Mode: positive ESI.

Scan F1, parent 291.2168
pic 57.0340 / 100 [C3H5O+]
pic 59.0496 / 24 [C3H7O+]
pic 79.0545 / 3
pic 81.0700 / 9 [C6H9+]
pic 93.0701 / 4 [C7H9+ loss of C8H22O5]
pic 95.0857 / 6 [C7H11+ loss of C8H20O5]
pic 97.0648 / 3
pic 99.0441 / 4 [C5H7O2+ loss of C10H24O3]
pic 99.0808 / 10 [C6H11O+ loss of C9H20O4]
pic 105.0697 / 3
pic 107.0859 / 5 [C8H11+ loss of C7H20O5]
pic 109.0649 / 3
pic 115.0755 / 11 [C6H11O2+ loss of C9H20O3]
pic 117.0912 / 3
pic 121.1015 / 3
pic 125.0965 / 3
pic 135.0808 / 4 [C9H11O+ loss of C6H20O4]
pic 157.1224 / 14 [C9H17O2+ loss of C6H14O3]
pic 163.1120 / 3
pic 165.0910 / 4
pic 175.1122 / 3
pic 273.1866 / 3
What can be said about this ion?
The ion is C15H31O5+. May be an in-source fragment. Retention 3.8 min.

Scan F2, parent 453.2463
pic 55.0548 / 10 [C4H7+]
pic 67.0549 / 8 [C5H7+]
pic 79.0544 / 7 [C6H7+]
pic 81.0703 / 8 [C6H9+]
pic 83.0859 / 12 [C6H11+]
pic 93.0701 / 18 [C7H9+]
pic 95.0496 / 6 [C6H7O+]
pic 95.0858 / 17 [C7H11+]
pic 97.1013 / 35 [C7H13+]
pic 107.0857 / 25 [C8H11+]
pic 119.0858 / 8 [C9H11+]
pic 121.1013 / 9 [C9H13+]
pic 125.0963 / 39 [C8H13O+]
pic 135.0805 / 6 [C9H11O+]
pic 135.1170 / 38 [C10H15+]
pic 145.1018 / 20 [C11H13+]
pic 163.1120 / 63 [C11H15O+]
pic 181.1223 / 7 [C11H17O2+]
pic 189.1124 / 14 [C9H17O4+]
pic 209.1169 / 6 [C12H17O3+]
pic 227.1281 / 100 [C12H19O4+]
pic 453.2456 / 38 [C22H38NaO8+ (precursor)]
Identity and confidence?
The ion is C22H38NaO8+. This ion alone may not settle the call. Retention 4.4 min.

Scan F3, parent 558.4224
pic 57.0340 / 12 [C3H5O+]
pic 59.0497 / 100 [C3H7O+]
pic 99.0808 / 2
pic 107.0856 / 2
pic 109.0647 / 2
pic 115.0754 / 7 [C6H11O2+]
pic 117.0912 / 29 [C6H13O2+]
pic 125.0964 / 2
pic 175.1331 / 16 [C9H19O3+]
pic 233.1757 / 4
pic 366.3296 / 2
pic 548.2682 / 3
Identity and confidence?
[M+NH4]+ of C27H56O10: PPG (9), CC(O)COC(C)COC(C)COC(C)COC(C)COC(C)COC(C)COC(C)COC(C)CO. Class: Organooxygen compounds. Retention 4.2 min.
Ranked candidates for C27H56O10 [M+NH4]+: PPG (9), CC(O)COC(C)COC(C)COC(C)COC(C)COC(C)COC(C)COC(C)COC(C)CO, p=0.97; something else, p=0.03

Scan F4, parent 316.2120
pic 57.0704 / 3
pic 60.0449 / 100 [C2H6NO+]
pic 67.0547 / 12 [C5H7+]
pic 69.0704 / 2
pic 71.0860 / 3
pic 81.0701 / 3
pic 95.0857 / 3
pic 99.0440 / 2
pic 109.1011 / 2
pic 119.0854 / 4
pic 123.0804 / 5 [C8H11O+ loss of C8H19NO4]
pic 127.0750 / 2
pic 165.0911 / 5 [C10H13O2+ loss of C6H17NO3]
pic 183.1021 / 13 [C10H15O3+ loss of C6H15NO2]
pic 250.2532 / 5
pic 260.2377 / 4
pic 262.2524 / 2
pic 278.2484 / 4
pic 280.2637 / 32
pic 311.8296 / 3
Identity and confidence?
The ion is C16H30NO5+. Retention 4.4 min.

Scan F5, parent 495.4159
pic 58.0657 / 19 [C3H8N+]
pic 72.0811 / 100 [C4H10N+]
pic 81.0701 / 9 [C6H9+]
pic 84.0810 / 2 [C5H10N+]
pic 98.0964 / 6 [C6H12N+]
pic 123.1170 / 14 [C9H15+]
pic 140.1435 / 20 [C9H18N+]
pic 154.1590 / 4 [C10H20N+]
pic 356.2791 / 2 [C20H38NO4+ loss of C9H17N]
pic 495.4160 / 52 [C29H55N2O4+ (precursor)]
What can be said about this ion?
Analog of Bis(2,2,6,6-tetramethyl-4-piperidyl)sebacate (CC1(C)CC(OC(=O)CCCCCCCCC(=O)OC2CC(C)(C)NC(C)(C)C2)CC(C)(C)N1); mass difference +14.0157, +CH2. 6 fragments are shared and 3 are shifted. Likely C29H54N2O4, observed as [M+H]+. Reads as one more CH2 (methylated form or homolog). Treat the relationship as a lead only. Retention 3.3 min.

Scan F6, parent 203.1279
pic 55.0548 / 8 [C4H7+ loss of C6H12O4]
pic 67.0547 / 5 [C5H7+ loss of C5H12O4]
pic 69.0703 / 33 [C5H9+ loss of C5H10O4]
pic 79.0546 / 7 [C6H7+ loss of C4H12O4]
pic 81.0701 / 44 [C6H9+ loss of C4H10O4]
pic 83.0493 / 9 [C5H7O+ loss of C5H12O3]
pic 83.0860 / 3
pic 93.0700 / 25 [C7H9+ loss of C3H10O4]
pic 95.0857 / 17 [C7H11+ loss of C3H8O4]
pic 97.0649 / 18 [C6H9O+ loss of C4H10O3]
pic 97.1013 / 20 [C7H13+ loss of C3H6O4]
pic 101.0601 / 4
pic 107.0856 / 9 [C8H11+ loss of C2H8O4]
pic 111.1173 / 11 [C8H15+ loss of C2H4O4]
pic 119.0853 / 3
pic 121.1013 / 81 [C9H13+ loss of CH6O4]
pic 131.0855 / 6 [C10H11+ loss of H8O4]
pic 139.1118 / 100 [C9H15O+ loss of CH2O2 + H2O]
pic 149.0957 / 10 [C10H13O+ loss of 3 H2O]
pic 157.1229 / 3
pic 185.1177 / 11
pic 203.1277 / 46 [C10H19O4+ (precursor)]
Best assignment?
Neutral formula C10H18O4 ([M+H]+); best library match Sebacic acid, SMILES O=C(O)CCCCCCCCC(=O)O. Shorthand FA 10:1;O2. Compound class: Lipids and lipid-like molecules / Fatty Acyls. Retention 4.6 min.

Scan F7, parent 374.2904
pic 71.0496 / 11 [C4H7O+]
pic 85.0651 / 18 [C5H9O+]
pic 99.0442 / 13 [C5H7O2+]
pic 105.0700 / 17 [C8H9+]
pic 106.0652 / 14 [C7H8N+]
pic 107.0857 / 24 [C8H11+]
pic 123.0808 / 13 [C8H11O+]
pic 125.0965 / 15 [C8H13O+]
pic 127.0755 / 10 [C7H11O2+]
pic 127.1121 / 24 [C8H15O+]
pic 132.0447 / 60 [C8H6NO+]
pic 150.0553 / 40 [C8H8NO2+]
pic 155.1069 / 27 [C9H15O2+]
pic 165.1276 / 12 [C11H17O+]
pic 175.1484 / 25 [C13H19+ loss of C7H21NO5]
pic 189.1280 / 15 [C13H17O+ loss of C7H23NO4]
pic 193.1589 / 69 [C13H21O+ loss of C7H19NO4]
pic 194.0813 / 15
pic 211.1698 / 100 [C13H23O2+ loss of C7H17NO3]
pic 275.2014 / 16 [C18H27O2+ loss of C2H13NO3]
pic 293.2121 / 60 [C18H29O3+ loss of C2H11NO2]
pic 311.2216 / 68 [C18H31O4+ loss of C2H9NO]
What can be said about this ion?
The ion is C20H40NO5+. This ion alone may not settle the call. Retention 3.4 min.

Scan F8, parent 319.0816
pic 95.0857 / 14
pic 99.0443 / 14 [C5H7O2+]
pic 101.0602 / 10 [C5H9O2+]
pic 111.0442 / 13 [C6H7O2+]
pic 111.0808 / 14
pic 123.0445 / 15 [C7H7O2+ loss of C9H8O5]
pic 147.0443 / 18 [C9H7O2+ loss of C7H8O5]
pic 149.0600 / 24 [C9H9O2+ loss of C7H6O5]
pic 151.0392 / 56 [C8H7O3+ loss of C8H8O4]
pic 163.1119 / 19
pic 165.0550 / 19 [C9H9O3+ loss of C7H6O4]
pic 167.0341 / 100 [C8H7O4+ loss of C8H8O3]
pic 177.0548 / 79 [C10H9O3+ loss of C6H6O4]
pic 181.1225 / 19
pic 188.0826 / 12 [C12H12O2+•]
pic 191.1075 / 13
pic 227.1277 / 14
pic 273.1122 / 9
pic 283.1542 / 25
pic 301.1058 / 9
pic 301.1659 / 13
pic 319.0838 / 9 [C16H15O7+ (precursor)]
What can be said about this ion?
Likely formula C16H14O7 ([M+H]+, ion C16H15O7+). Retention 3.1 min.
Ranked candidates for C16H14O7 [M+H]+: O=Cc1c(O)cc(O)c2c1OC(c1ccc(O)c(O)c1)C(O)C2, p=0.07; O=Cc1c(O)cc2c(c1O)CC(O)C(c1ccc(O)c(O)c1)O2, p=0.03; something else, p=0.90

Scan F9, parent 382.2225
pic 73.0728 / 4
pic 89.0598 / 68 [C4H9O2+]
pic 133.0861 / 45 [C6H13O3+]
pic 143.0857 / 13 [C11H11+]
pic 171.0806 / 100 [C12H11O+]
pic 197.0957 / 10 [C14H13O+ loss of C6H19NO5]
pic 215.1068 / 31
pic 259.1327 / 9
pic 274.1084 / 4
pic 365.1963 / 21 [C20H29O6+ loss of NH3]
Identity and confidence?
Likely formula C20H28O6 ([M+NH4]+, ion C20H32NO6+). Class: Naphthalenes. Retention 4.1 min.
Ranked candidates for C20H28O6 [M+NH4]+: OCCOCCOCCOCCOCCOc1cccc2ccccc12, p=0.10; OCCOCCOCCOCCOCCOc1ccc2ccccc2c1, p=0.08; something else, p=0.82

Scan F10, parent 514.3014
pic 87.0443 / 11 [C4H7O2+]
pic 89.0599 / 84 [C4H9O2+]
pic 128.0622 / 2
pic 131.0702 / 2
pic 133.0861 / 53 [C6H13O3+]
pic 143.0489 / 3
pic 143.0856 / 10 [C11H11+]
pic 153.0700 / 3
pic 169.0651 / 7 [C12H9O+]
pic 171.0807 / 100 [C12H11O+]
pic 173.0960 / 3
pic 177.1122 / 8 [C8H17O4+]
pic 197.0962 / 14 [C14H13O+]
pic 215.1072 / 31 [C14H15O2+]
pic 241.1215 / 2
pic 259.1333 / 6 [C16H19O3+]
Which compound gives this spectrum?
Likely formula C26H40O9 ([M+NH4]+, ion C26H44NO9+). Class: Naphthalenes. Retention 4.1 min.

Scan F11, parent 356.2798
pic 72.0812 / 79 [C4H10N+]
pic 81.0700 / 8 [C6H9+]
pic 98.0964 / 5 [C6H12N+]
pic 123.1169 / 19 [C9H15+]
pic 154.1591 / 3
pic 356.2800 / 100 [C20H38NO4+ (precursor)]
Identity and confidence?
The ion is C20H38NO4+. Class: Fatty Acyls. Retention 3.4 min.

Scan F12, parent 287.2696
pic 88.0757 / 2
pic 226.2169 / 100 [C14H28NO+ loss of C2H7NO]
pic 270.2431 / 12 [C16H32NO2+ loss of NH3]
pic 287.2697 / 21 [C16H35N2O2+ (precursor)]
What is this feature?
Likely formula C16H34N2O2 ([M+H]+, ion C16H35N2O2+). Retention 4.1 min.
Ranked candidates for C16H34N2O2 [M+H]+: N-[2-(2-hydroxyethylamino)ethyl]dodecanamide, CCCCCCCCCCCC(=O)NCCNCCO, p=0.23; something else, p=0.77

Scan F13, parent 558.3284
pic 57.0340 / 4
pic 59.0497 / 29 [C3H7O+]
pic 87.0442 / 16 [C4H7O2+]
pic 89.0599 / 100 [C4H9O2+]
pic 117.0912 / 8 [C6H13O2+]
pic 128.0623 / 3
pic 129.0700 / 3
pic 131.0704 / 4
pic 133.0860 / 52 [C6H13O3+]
pic 143.0494 / 3
pic 143.0858 / 15 [C11H11+]
pic 153.0698 / 3
pic 169.0651 / 7 [C12H9O+]
pic 171.0806 / 99 [C12H11O+]
pic 173.0960 / 2
pic 175.1328 / 3
pic 177.1123 / 10 [C8H17O4+]
pic 197.0965 / 16 [C14H13O+]
pic 215.1070 / 30 [C14H15O2+]
pic 217.1220 / 3
pic 259.1326 / 6 [C16H19O3+]
pic 311.8028 / 2
Annotation?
Likely formula C28H44O10 ([M+NH4]+, ion C28H48NO10+). Class: Naphthalenes. Retention 4.1 min.
Ranked candidates for C28H44O10 [M+NH4]+: OCCOCCOCCOCCOCCOCCOCCOCCOCCOc1cccc2ccccc12, p=0.20; OCCOCCOCCOCCOCCOCCOCCOCCOCCOc1ccc2ccccc2c1, p=0.12; something else, p=0.68

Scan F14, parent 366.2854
pic 57.0341 / 100 [C3H5O+]
pic 59.0498 / 25 [C3H7O+]
pic 81.0703 / 6 [C6H9+]
pic 97.0650 / 4
pic 99.0806 / 18 [C6H11O+]
pic 101.0962 / 6 [C6H13O+]
pic 115.0752 / 12 [C6H11O2+]
pic 117.0913 / 6 [C6H13O2+]
pic 130.1210 / 2
pic 157.1226 / 30 [C9H17O2+]
pic 279.7365 / 2
pic 349.2588 / 5 [C18H37O6+ loss of NH3]
Annotation?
Likely formula C18H36O6 ([M+NH4]+, ion C18H40NO6+). Retention 4.1 min.
Ranked candidates for C18H36O6 [M+NH4]+: C=CCOCC(C)OCC(C)OCC(C)OCC(C)OCC(C)O, p=0.38; C=CCOC(C)COC(C)COC(C)COC(C)COC(C)CO, p=0.17; CC1COC(C)COC(C)COC(C)COC(C)COC(C)CO1, p=0.16; something else, p=0.29

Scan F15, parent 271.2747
pic 57.0705 / 3
pic 67.0546 / 4
pic 69.0703 / 3
pic 71.0860 / 2
pic 72.0813 / 4 [C4H10N+ loss of C12H25NO]
pic 81.0701 / 4 [C6H9+ loss of C10H26N2O]
pic 83.0858 / 3
pic 93.0700 / 3
pic 95.0857 / 6 [C7H11+ loss of C9H24N2O]
pic 97.1013 / 2
pic 109.1014 / 7 [C8H13+ loss of C8H22N2O]
pic 111.0807 / 2
pic 123.1168 / 2
pic 133.1015 / 5 [C10H13+ loss of C6H22N2O]
pic 151.1121 / 2
pic 183.1747 / 2
pic 211.0746 / 3
pic 235.2074 / 3
pic 240.2324 / 100 [C15H30NO+ loss of CH5N]
pic 253.1798 / 5
pic 254.2477 / 13 [C16H32NO+ loss of NH3]
pic 271.2747 / 38 [C16H35N2O+ (precursor)]
What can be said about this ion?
Likely formula C16H34N2O ([M+H]+, ion C16H35N2O+). Retention 4.3 min.
Ranked candidates for C16H34N2O [M+H]+: N-[3-(methylamino)propyl]dodecanamide, CCCCCCCCCCCC(=O)NCCCNC, p=0.49; something else, p=0.51

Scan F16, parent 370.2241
pic 55.0296 / 6 [C2H3N2+]
pic 55.0548 / 5 [C4H7+]
pic 83.0858 / 3 [C6H11+ from *C1CCCCC1]
pic 98.0841 / 7
pic 125.0823 / 100 [C5H9N4+]
pic 148.0759 / 2 [C9H10NO+ from *c1ccc2c(c1)CCC(=O)N2]
pic 162.0552 / 3 [C9H8NO2+ from *Oc1ccc2c(c1)CCC(=O)N2]
pic 164.0709 / 10 [C9H10NO2+ from *Oc1ccc2c(c1)CCC(=O)N2]
pic 176.0709 / 16 [C10H10NO2+ from *COc1ccc2c(c1)CCC(=O)N2]
pic 189.0661 / 4 [C10H9N2O2+ loss of C10H19N3]
pic 202.0865 / 7 [C12H12NO2+ loss of C8H16N4]
pic 207.1610 / 3 [C11H19N4+ from *CCCCc1nnnn1C1CCCCC1]
pic 218.1180 / 9 [C13H16NO2+ from *CCCCOc1ccc2c(c1)CCC(=O)N2]
pic 243.1142 / 3
pic 245.1294 / 2 [C14H17N2O2+ loss of C6H11N3]
pic 288.1457 / 50 [C14H18N5O2+ from *n1nnnc1CCCCOc1ccc2c(c1)CCC(=O)N2]
pic 370.2245 / 21 [C20H28N5O2+ (precursor)]
Which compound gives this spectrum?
Neutral formula C20H27N5O2 ([M+H]+); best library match Cilostazol, SMILES O=C1CCc2cc(OCCCCc3nnnn3C3CCCCC3)ccc2N1. Class: Quinolines and derivatives. Retention 4.2 min.

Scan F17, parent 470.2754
pic 87.0443 / 8 [C4H7O2+]
pic 89.0599 / 75 [C4H9O2+]
pic 128.0623 / 2
pic 129.0703 / 2
pic 133.0861 / 46 [C6H13O3+]
pic 143.0489 / 3
pic 143.0855 / 13 [C11H11+]
pic 153.0705 / 4
pic 169.0652 / 3
pic 171.0807 / 100 [C12H11O+]
pic 177.1124 / 7 [C8H17O4+]
pic 197.0962 / 12 [C14H13O+]
pic 215.1069 / 28 [C14H15O2+]
pic 217.1233 / 2
pic 259.1338 / 6
pic 453.2480 / 4 [C24H37O8+ loss of NH3]
Annotation?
Likely formula C24H36O8 ([M+NH4]+, ion C24H40NO8+). Retention 4.1 min.
Ranked candidates for C24H36O8 [M+NH4]+: OCCOCCOCCOCCOCCOCCOCCOc1cccc2ccccc12 (in silico), p=0.09; OCCOCCOCCOCCOCCOCCOCCOc1ccc2ccccc2c1 (in silico), p=0.03; something else, p=0.88

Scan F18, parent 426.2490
pic 87.0443 / 7 [C4H7O2+]
pic 89.0599 / 83 [C4H9O2+]
pic 95.0855 / 2
pic 99.0440 / 3
pic 133.0862 / 42 [C6H13O3+]
pic 137.0953 / 3
pic 143.0860 / 9 [C11H11+]
pic 169.0648 / 5 [C12H9O+]
pic 171.0807 / 100 [C12H11O+]
pic 177.1122 / 10 [C8H17O4+]
pic 197.0956 / 12 [C14H13O+]
pic 215.1071 / 34 [C14H15O2+]
pic 259.1340 / 7
pic 321.1684 / 4
pic 347.2041 / 2
pic 409.2219 / 11 [C22H33O7+ loss of NH3]
Annotation?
Likely formula C22H32O7 ([M+NH4]+, ion C22H36NO7+). Class: Naphthalenes. Retention 4.1 min.
Ranked candidates for C22H32O7 [M+NH4]+: OCCOCCOCCOCCOCCOCCOc1ccc2ccccc2c1, p=0.19; something else, p=0.81

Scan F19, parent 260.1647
pic 56.0500 / 9 [C3H6N+]
pic 58.0656 / 9 [C3H8N+]
pic 72.0811 / 13 [C4H10N+ loss of C12H12O2]
pic 74.0604 / 12 [C3H8NO+ loss of C13H14O]
pic 86.0966 / 4 [C5H12N+ loss of C11H10O2]
pic 98.0965 / 13 [C6H12N+ loss of C10H10O2]
pic 99.0437 / 1
pic 111.0807 / 2 [C7H11O+ loss of C9H11NO]
pic 116.1071 / 31 [C6H14NO+ loss of C10H8O]
pic 129.0695 / 1 [C10H9+ loss of C6H13NO2]
pic 139.0752 / 2 [C8H11O2+ loss of C8H11N]
pic 141.0704 / 1
pic 155.0853 / 6 [C12H11+ loss of C4H11NO2]
pic 157.0652 / 8 [C11H9O+ loss of C5H13NO]
pic 165.0699 / 1 [C13H9+ loss of C3H13NO2]
pic 179.1428 / 2 [C12H19O+ loss of C4H3NO]
pic 183.0806 / 19 [C13H11O+ loss of C3H11NO]
pic 207.1384 / 4 [C13H19O2+ loss of C3H3N]
pic 218.1182 / 3 [C13H16NO2+ loss of C3H6]
pic 225.1486 / 9
pic 243.1590 / 1
pic 260.1648 / 100 [C16H22NO2+ (precursor)]
What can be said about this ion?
Likely formula C16H21NO2 ([M+H]+, ion C16H22NO2+). Class: Naphthalenes. Retention 3.3 min.

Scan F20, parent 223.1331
pic 81.0700 / 3
pic 93.0703 / 3
pic 95.0494 / 6 [C6H7O+ loss of C7H12O2]
pic 95.0858 / 2
pic 99.0442 / 9 [C5H7O2+ loss of C8H12O]
pic 107.0855 / 3
pic 109.0650 / 3
pic 109.1013 / 3
pic 119.0861 / 3
pic 121.1014 / 3
pic 123.0806 / 4 [C8H11O+ loss of C5H8O2]
pic 125.0965 / 3
pic 135.0808 / 4
pic 135.1172 / 3
pic 137.0962 / 19 [C9H13O+ loss of C4H6O2]
pic 145.1010 / 4
pic 163.0760 / 3
pic 163.1121 / 4
pic 165.0914 / 100 [C10H13O2+ loss of C3H6O]
pic 177.0916 / 2
pic 205.1230 / 5 [C13H17O2+ loss of H2O]
pic 223.1334 / 23
What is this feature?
The ion is C13H19O3+. Retention 4.0 min.

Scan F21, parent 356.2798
pic 58.0657 / 100 [C3H8N+]
pic 81.0701 / 12 [C6H9+]
pic 84.0810 / 7 [C5H10N+]
pic 123.1169 / 25 [C9H15+]
pic 140.1435 / 13 [C9H18N+]
pic 217.1438 / 2
pic 356.2801 / 76 [C20H38NO4+ (precursor)]
Which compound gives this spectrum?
The ion is C20H38NO4+. Class: Fatty Acyls. Retention 3.9 min.

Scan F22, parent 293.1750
pic 71.0495 / 31 [C4H7O+]
pic 81.0702 / 27 [C6H9+]
pic 93.0700 / 28 [C7H9+]
pic 95.0855 / 36 [C7H11+ loss of C10H14O4]
pic 99.0442 / 100 [C5H7O2+ loss of C12H18O2]
pic 107.0856 / 29 [C8H11+ loss of C9H14O4]
pic 109.1012 / 23 [C8H13+ loss of C9H12O4]
pic 119.0856 / 34 [C9H11+ loss of C8H14O4]
pic 123.0806 / 27 [C8H11O+ loss of C9H14O3]
pic 125.0600 / 23 [C7H9O2+ loss of C10H16O2]
pic 125.0962 / 24 [C8H13O+ loss of C9H12O3]
pic 133.1012 / 23 [C10H13+ loss of C7H12O4]
pic 145.1014 / 22 [C11H13+ loss of C6H12O4]
pic 147.1170 / 19 [C11H15+ loss of C6H10O4]
pic 149.0959 / 24 [C10H13O+ loss of C7H12O3]
pic 151.1114 / 31 [C10H15O+ loss of C7H10O3]
pic 153.0911 / 22 [C9H13O2+ loss of C8H12O2]
pic 163.1126 / 22 [C11H15O+ loss of C6H10O3]
pic 183.1015 / 21 [C10H15O3+ loss of C7H10O]
pic 275.1647 / 27 [C17H23O3+ loss of H2O]
pic 275.1980 / 31
pic 293.1749 / 52 [C17H25O4+ (precursor)]
What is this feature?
The ion is C17H25O4+. Retention 3.9 min.

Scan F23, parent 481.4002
pic 58.0657 / 100 [C3H8N+]
pic 81.0702 / 8 [C6H9+]
pic 84.0811 / 8 [C5H10N+ tetrahydropyridinium (piperidine type)]
pic 123.1169 / 13 [C9H15+]
pic 140.1435 / 45 [C9H18N+ from *C1CC(C)(C)NC(C)(C)C1]
pic 342.2642 / 8 [C19H36NO4+ from *OC(=O)CCCCCCCCC(=O)OC1CC(C)(C)NC(C)(C)C1]
pic 481.4008 / 44 [C28H53N2O4+ (precursor)]
Annotation?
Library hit: Bis(2,2,6,6-tetramethyl-4-piperidyl)sebacate; C28H52N2O4; [M+H]+; CC1(C)CC(OC(=O)CCCCCCCCC(=O)OC2CC(C)(C)NC(C)(C)C2)CC(C)(C)N1. No standard was run, so an isomer is possible. Compound class: Lipids and lipid-like molecules > Fatty Acyls. Retention 3.3 min.

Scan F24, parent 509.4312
pic 72.0811 / 100 [C4H10N+]
pic 81.0701 / 7 [C6H9+]
pic 98.0966 / 10 [C6H12N+]
pic 123.1169 / 13 [C9H15+]
pic 154.1594 / 8 [C10H20N+ from *C1CC(C)(C)N(C)C(C)(C)C1]
pic 181.0496 / 6
pic 340.1917 / 2
pic 356.2820 / 3
pic 509.4319 / 47 [C30H57N2O4+ (precursor)]
Which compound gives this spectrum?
Putatively Bis(1,2,2,6,6-pentamethyl-4-piperidyl) sebacate (C30H56N2O4, [M+H]+): CN1C(C)(C)CC(OC(=O)CCCCCCCCC(=O)OC2CC(C)(C)N(C)C(C)(C)C2)CC1(C)C. Retention 3.3 min.

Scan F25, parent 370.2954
pic 72.0812 / 100 [C4H10N+]
pic 81.0701 / 10 [C6H9+]
pic 98.0965 / 5 [C6H12N+]
pic 123.1169 / 20 [C9H15+]
pic 154.1592 / 2 [C10H20N+ from *C1CC(C)(C)N(C)C(C)(C)C1]
pic 217.1437 / 2
pic 370.2957 / 78 [C21H40NO4+ (precursor)]
Annotation?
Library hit: Methyl 1,2,2,6,6-pentamethyl-4-piperidinyl sebacate; C21H39NO4; [M+H]+; C1(C)(C)CC(OC(=O)CCCCCCCCC(=O)OC)CC(C)(C)N1C. Retention 3.9 min.

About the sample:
Organism: Homo sapiens
Acquired on: Q Exactive
Run details: material: skin swab
Dataset: Pharm vs Control Skin study
Accession: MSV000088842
